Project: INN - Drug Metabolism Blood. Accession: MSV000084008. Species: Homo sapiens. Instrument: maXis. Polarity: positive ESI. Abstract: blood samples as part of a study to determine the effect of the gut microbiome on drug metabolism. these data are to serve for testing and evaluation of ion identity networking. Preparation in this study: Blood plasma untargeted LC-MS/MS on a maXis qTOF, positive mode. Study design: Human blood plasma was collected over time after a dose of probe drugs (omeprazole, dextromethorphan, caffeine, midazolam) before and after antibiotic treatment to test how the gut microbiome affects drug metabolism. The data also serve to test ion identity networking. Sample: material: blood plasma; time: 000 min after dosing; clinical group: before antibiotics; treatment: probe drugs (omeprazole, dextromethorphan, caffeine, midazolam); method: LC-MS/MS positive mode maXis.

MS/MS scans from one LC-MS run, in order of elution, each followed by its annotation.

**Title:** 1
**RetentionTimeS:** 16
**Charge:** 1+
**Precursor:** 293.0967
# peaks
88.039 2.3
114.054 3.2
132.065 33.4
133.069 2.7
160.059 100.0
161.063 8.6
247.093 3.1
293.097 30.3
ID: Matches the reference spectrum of EDTA. Formula C10H16N2O8, ion [M+H]+, structure O=C(O)CN(CCN(CC(=O)O)CC(=O)O)CC(=O)O.
Assigned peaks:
  m/z 88.039 C3H6NO2+
  m/z 114.054 C5H8NO2+
  m/z 132.065 C5H10NO3+
  m/z 160.059 C6H10NO4+
  m/z 247.093 C9H15N2O6+ (loss of CH2O2)
  m/z 293.097 C10H17N2O8+ (precursor)

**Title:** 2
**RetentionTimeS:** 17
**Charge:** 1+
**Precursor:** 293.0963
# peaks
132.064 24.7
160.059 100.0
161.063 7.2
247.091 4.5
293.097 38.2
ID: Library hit: EDTA; C10H16N2O8; [M+H]+; O=C(O)CN(CCN(CC(=O)O)CC(=O)O)CC(=O)O. A positional isomer or stereoisomer could give the same spectrum.
Assigned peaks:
  m/z 132.064 C5H10NO3+
  m/z 160.059 C6H10NO4+
  m/z 247.091 C9H15N2O6+ (loss of CH2O2)
  m/z 293.097 C10H17N2O8+ (precursor)

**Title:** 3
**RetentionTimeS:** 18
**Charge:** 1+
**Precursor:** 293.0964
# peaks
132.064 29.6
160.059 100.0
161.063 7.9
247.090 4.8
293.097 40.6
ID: Putatively EDTA (C10H16N2O8, [M+H]+): O=C(O)CN(CCN(CC(=O)O)CC(=O)O)CC(=O)O Isomers are not excluded.
Assigned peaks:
  m/z 132.064 C5H10NO3+
  m/z 160.059 C6H10NO4+
  m/z 247.090 C9H15N2O6+ (loss of CH2O2)
  m/z 293.097 C10H17N2O8+ (precursor)

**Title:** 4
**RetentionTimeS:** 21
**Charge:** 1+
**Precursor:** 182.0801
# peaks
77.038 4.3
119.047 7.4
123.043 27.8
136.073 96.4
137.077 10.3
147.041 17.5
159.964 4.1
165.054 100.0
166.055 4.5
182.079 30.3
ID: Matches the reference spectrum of Tyrosine. Formula C9H11NO3, ion [M+H]+, structure NC(Cc1ccc(O)cc1)C(=O)O. Isomers are not excluded.
Assigned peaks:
  m/z 123.043 C7H7O2+ (loss of C2H5NO)
  m/z 165.054 C9H9O3+ (loss of NH3)

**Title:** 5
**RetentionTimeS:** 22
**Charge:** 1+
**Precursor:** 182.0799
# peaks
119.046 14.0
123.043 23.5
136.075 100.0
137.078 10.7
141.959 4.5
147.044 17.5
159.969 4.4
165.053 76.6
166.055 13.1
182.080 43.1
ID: Level 2: Tyrosine | C9H11NO3 | [M+H]+ | NC(Cc1ccc(O)cc1)C(=O)O. Compound class: Carboxylic acids and derivatives.
Assigned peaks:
  m/z 123.043 C7H7O2+ (loss of C2H5NO)
  m/z 136.075 C8H10NO+ (loss of CH2O2)
  m/z 147.044 C9H7O2+ (loss of H2O + NH3)
  m/z 165.053 C9H9O3+ (loss of NH3)
  m/z 182.080 C9H12NO3+ (precursor)

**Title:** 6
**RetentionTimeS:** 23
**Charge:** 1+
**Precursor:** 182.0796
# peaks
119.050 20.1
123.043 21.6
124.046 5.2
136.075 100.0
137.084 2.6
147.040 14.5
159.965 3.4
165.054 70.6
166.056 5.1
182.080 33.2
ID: [M+H]+ of Tyrosine (C9H11NO3); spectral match. NC(Cc1ccc(O)cc1)C(=O)O Stereochemistry is not determined. Class: Organic acids and derivatives / Carboxylic acids and derivatives.
Assigned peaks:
  m/z 119.050 C8H7O+ (loss of CH5NO2)
  m/z 123.043 C7H7O2+ (loss of C2H5NO)
  m/z 136.075 C8H10NO+ (loss of CH2O2)
  m/z 165.054 C9H9O3+ (loss of NH3)
  m/z 182.080 C9H12NO3+ (precursor)

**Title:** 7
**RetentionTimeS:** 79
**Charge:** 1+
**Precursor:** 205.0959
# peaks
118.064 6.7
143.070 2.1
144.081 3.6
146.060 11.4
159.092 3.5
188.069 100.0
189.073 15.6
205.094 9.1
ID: Composition C11H13N2O2+; not identified further.
Assigned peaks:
  m/z 118.064 C8H8N+ (loss of C3H5NO2)
  m/z 146.060 C9H8NO+ (loss of C2H5NO)
  m/z 188.069 C11H10NO2+ (loss of NH3)

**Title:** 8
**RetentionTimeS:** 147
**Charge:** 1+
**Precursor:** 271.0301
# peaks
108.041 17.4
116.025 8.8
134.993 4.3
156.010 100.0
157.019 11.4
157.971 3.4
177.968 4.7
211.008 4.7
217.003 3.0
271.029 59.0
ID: C9H10N4O2S2, seen as [M+H]+. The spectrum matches sulfamethizole, Cc1nnc(NS(=O)(=O)c2ccc(N)cc2)s1 (MSI level 2). Regioisomers cannot be ruled out by MS2. (Benzenoids / Benzene and substituted derivatives)

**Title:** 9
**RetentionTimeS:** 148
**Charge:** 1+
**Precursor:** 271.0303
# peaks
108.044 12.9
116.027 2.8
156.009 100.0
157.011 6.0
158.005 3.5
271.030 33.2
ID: Neutral formula C9H10N4O2S2 ([M+H]+); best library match sulfamethizole, SMILES Cc1nnc(NS(=O)(=O)c2ccc(N)cc2)s1.
Assigned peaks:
  m/z 108.044 C6H6NO+
  m/z 116.027 C3H6N3S+
  m/z 271.030 C9H11N4O2S2+ (precursor)

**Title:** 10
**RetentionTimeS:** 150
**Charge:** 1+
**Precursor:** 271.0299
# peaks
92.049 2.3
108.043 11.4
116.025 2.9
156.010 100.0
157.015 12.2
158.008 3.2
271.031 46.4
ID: sulfamethizole, C9H10N4O2S2, [M+H]+, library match (level 2). SMILES Cc1nnc(NS(=O)(=O)c2ccc(N)cc2)s1 No standard was run, so an isomer is possible.
Assigned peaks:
  m/z 92.049 C6H6N+
  m/z 158.008 C6H8NS2+
  m/z 271.031 C9H11N4O2S2+ (precursor)

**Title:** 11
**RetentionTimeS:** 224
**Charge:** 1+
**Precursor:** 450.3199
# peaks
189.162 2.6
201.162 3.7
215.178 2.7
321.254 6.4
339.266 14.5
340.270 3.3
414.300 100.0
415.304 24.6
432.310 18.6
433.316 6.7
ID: [M+H]+ of C26H43NO5: Glycoursodeoxycholic acid, CC(CCC(=O)NCC(=O)O)C1CCC2C3C(O)CC4CC(O)CCC4(C)C3CCC12C, or an isomer much like it. Class: Steroids and steroid derivatives.
Assigned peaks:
  m/z 339.266 C24H35O+
  m/z 414.300 C26H40NO3+ (loss of 2 H2O)
  m/z 432.310 C26H42NO4+ (loss of H2O)

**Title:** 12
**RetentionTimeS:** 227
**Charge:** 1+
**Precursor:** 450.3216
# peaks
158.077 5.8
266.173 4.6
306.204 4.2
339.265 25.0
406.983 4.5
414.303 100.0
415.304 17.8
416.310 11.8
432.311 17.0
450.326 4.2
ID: [M+H]+ of C26H43NO5: Glycoursodeoxycholic acid, CC(CCC(=O)NCC(=O)O)C1CCC2C3C(O)CC4CC(O)CCC4(C)C3CCC12C, or an isomer much like it. Class: Steroids and steroid derivatives.
Assigned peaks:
  m/z 266.173 C15H24NO3+
  m/z 306.204 C18H28NO3+
  m/z 339.265 C24H35O+
  m/z 414.303 C26H40NO3+ (loss of 2 H2O)
  m/z 432.311 C26H42NO4+ (loss of H2O)
  m/z 450.326 C26H44NO5+ (precursor)

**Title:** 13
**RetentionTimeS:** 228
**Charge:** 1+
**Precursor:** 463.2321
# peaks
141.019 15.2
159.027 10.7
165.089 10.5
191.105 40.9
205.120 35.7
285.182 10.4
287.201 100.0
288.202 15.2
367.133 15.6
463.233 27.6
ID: Composition C25H35O8+; not identified further.
Assigned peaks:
  m/z 141.019 C6H5O4+
  m/z 159.027 C6H7O5+
  m/z 191.105 C12H15O2+
  m/z 205.120 C13H17O2+
  m/z 285.182 C19H25O2+
  m/z 287.201 C19H27O2+
  m/z 463.233 C25H35O8+ (precursor)

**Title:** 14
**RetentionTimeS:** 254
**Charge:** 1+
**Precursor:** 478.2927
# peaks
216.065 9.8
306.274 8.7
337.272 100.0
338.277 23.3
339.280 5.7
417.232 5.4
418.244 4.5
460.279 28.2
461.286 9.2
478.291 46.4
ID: lysophosphatidylethanolamine; LPE 18:2; C23H44NO7P; [M+H]+. The chain is known only by its carbons and double bonds.
Assigned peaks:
  m/z 337.272 C21H37O3+
  m/z 460.279 C23H43NO6P+ (loss of H2O)
  m/z 478.291 C23H45NO7P+ (precursor)

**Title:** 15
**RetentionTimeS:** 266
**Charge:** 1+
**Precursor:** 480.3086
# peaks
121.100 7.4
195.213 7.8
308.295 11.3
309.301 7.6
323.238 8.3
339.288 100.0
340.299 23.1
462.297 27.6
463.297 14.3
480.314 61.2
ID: [M+H]+ of LPE 18:1, C23H46NO7P (rule-based lipid annotation). Double-bond position and branching are not determined.
Assigned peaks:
  m/z 121.100 C9H13+
  m/z 195.213 C14H27+
  m/z 308.295 C20H38NO+
  m/z 323.238 C16H36O4P+
  m/z 339.288 C21H39O3+
  m/z 462.297 C23H45NO6P+ (loss of H2O)
  m/z 480.314 C23H47NO7P+ (precursor)

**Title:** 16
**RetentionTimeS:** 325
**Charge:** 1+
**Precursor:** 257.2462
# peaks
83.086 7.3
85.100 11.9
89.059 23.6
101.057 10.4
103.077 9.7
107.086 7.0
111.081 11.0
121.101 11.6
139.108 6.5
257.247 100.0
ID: Composition C16H33O2+; not identified further. Class: Fatty Acyls.
Assigned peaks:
  m/z 83.086 C6H11+
  m/z 85.100 C6H13+
  m/z 103.077 C5H11O2+
  m/z 107.086 C8H11+
  m/z 111.081 C7H11O+
  m/z 121.101 C9H13+
  m/z 257.247 C16H33O2+ (precursor)
Ranked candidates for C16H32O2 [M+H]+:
  12% Methyl pentadecanoate, CCCCCCCCCCCCCCC(=O)OC
  8% Palmitic acid, CCCCCCCCCCCCCCCC(=O)O
  80% other

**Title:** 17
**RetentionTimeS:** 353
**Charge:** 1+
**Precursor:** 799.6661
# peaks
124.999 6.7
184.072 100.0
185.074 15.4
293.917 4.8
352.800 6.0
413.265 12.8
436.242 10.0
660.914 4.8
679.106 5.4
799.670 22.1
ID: Level 3: SM 41:2;O2 | C46H91N2O6P | [M+H]+. Only the total of carbons and double bonds is known.
Assigned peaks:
  m/z 184.072 C5H15NO4P+
  m/z 799.670 C46H92N2O6P+ (precursor)

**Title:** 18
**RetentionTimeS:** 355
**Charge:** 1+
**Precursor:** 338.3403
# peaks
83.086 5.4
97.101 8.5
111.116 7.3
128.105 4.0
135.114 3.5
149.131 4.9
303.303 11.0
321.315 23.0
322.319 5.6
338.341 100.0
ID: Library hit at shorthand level: FA 22:1 amide | C22H43NO | [M+H]+. Double-bond position and branching are not determined. Belongs to fatty acid amide.
Assigned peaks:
  m/z 83.086 C6H11+
  m/z 97.101 C7H13+
  m/z 111.116 C8H15+
  m/z 128.105 C7H14NO+
  m/z 149.131 C11H17+
  m/z 303.303 C22H39+ (loss of H2O + NH3)
  m/z 321.315 C22H41O+ (loss of NH3)
  m/z 338.341 C22H44NO+ (precursor)

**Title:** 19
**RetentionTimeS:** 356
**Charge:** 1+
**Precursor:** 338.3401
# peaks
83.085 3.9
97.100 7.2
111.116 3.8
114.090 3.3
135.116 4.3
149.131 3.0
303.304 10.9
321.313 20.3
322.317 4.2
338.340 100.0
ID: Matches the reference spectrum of FA 22:1 amide: C22H43NO, ion [M+H]+. The chain is known only by its carbons and double bonds.
Assigned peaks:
  m/z 83.085 C6H11+
  m/z 97.100 C7H13+
  m/z 111.116 C8H15+
  m/z 114.090 C6H12NO+
  m/z 135.116 C10H15+
  m/z 149.131 C11H17+
  m/z 303.304 C22H39+ (loss of H2O + NH3)
  m/z 321.313 C22H41O+ (loss of NH3)
  m/z 338.340 C22H44NO+ (precursor)

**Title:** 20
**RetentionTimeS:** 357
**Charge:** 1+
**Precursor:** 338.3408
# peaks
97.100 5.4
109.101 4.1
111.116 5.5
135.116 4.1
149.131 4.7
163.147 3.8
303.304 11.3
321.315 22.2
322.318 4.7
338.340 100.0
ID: C22H43NO, seen as [M+H]+: FA 22:1 amide.
Assigned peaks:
  m/z 97.100 C7H13+
  m/z 109.101 C8H13+
  m/z 111.116 C8H15+
  m/z 135.116 C10H15+
  m/z 149.131 C11H17+
  m/z 163.147 C12H19+
  m/z 303.304 C22H39+ (loss of H2O + NH3)
  m/z 321.315 C22H41O+ (loss of NH3)
  m/z 338.340 C22H44NO+ (precursor)

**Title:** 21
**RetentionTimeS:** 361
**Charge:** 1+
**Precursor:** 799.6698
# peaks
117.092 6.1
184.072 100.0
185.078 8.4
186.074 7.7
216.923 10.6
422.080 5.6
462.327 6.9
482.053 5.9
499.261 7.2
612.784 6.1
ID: sphingomyelin; SM 41:2;O2; C46H91N2O6P; [M+H]+.
Assigned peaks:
  m/z 117.092 C6H13O2+
  m/z 184.072 C5H15NO4P+

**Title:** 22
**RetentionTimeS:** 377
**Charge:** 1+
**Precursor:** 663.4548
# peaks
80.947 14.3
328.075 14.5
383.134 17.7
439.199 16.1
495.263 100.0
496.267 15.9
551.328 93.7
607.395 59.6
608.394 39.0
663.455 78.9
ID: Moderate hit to Tris(2,4-di-tert-butylphenyl)phosphate, CC(C)(C)c1ccc(OP(=O)(Oc2ccc(C(C)(C)C)cc2C(C)(C)C)Oc2ccc(C(C)(C)C)cc2C(C)(C)C)c(C(C)(C)C)c1; C42H63O4P as [M+H]+. The formula is firmer than the structure. (Organic acids and derivatives > Organic phosphoric acids and derivatives).
Assigned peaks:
  m/z 495.263 C30H40O4P+
  m/z 551.328 C34H48O4P+
  m/z 607.395 C38H56O4P+ (loss of C4H8)
  m/z 663.455 C42H64O4P+ (precursor)

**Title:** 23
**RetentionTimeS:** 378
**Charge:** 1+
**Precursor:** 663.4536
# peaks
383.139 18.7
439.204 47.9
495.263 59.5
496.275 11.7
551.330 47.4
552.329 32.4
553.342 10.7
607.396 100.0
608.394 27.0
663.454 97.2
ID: C42H63O4P, [M+H]+: Tris(2,4-di-tert-butylphenyl)phosphate or an isomer (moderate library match). CC(C)(C)c1ccc(OP(=O)(Oc2ccc(C(C)(C)C)cc2C(C)(C)C)Oc2ccc(C(C)(C)C)cc2C(C)(C)C)c(C(C)(C)C)c1.
Assigned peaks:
  m/z 383.139 C22H24O4P+
  m/z 439.204 C26H32O4P+
  m/z 495.263 C30H40O4P+
  m/z 551.330 C34H48O4P+
  m/z 607.396 C38H56O4P+ (loss of C4H8)
  m/z 663.454 C42H64O4P+ (precursor)
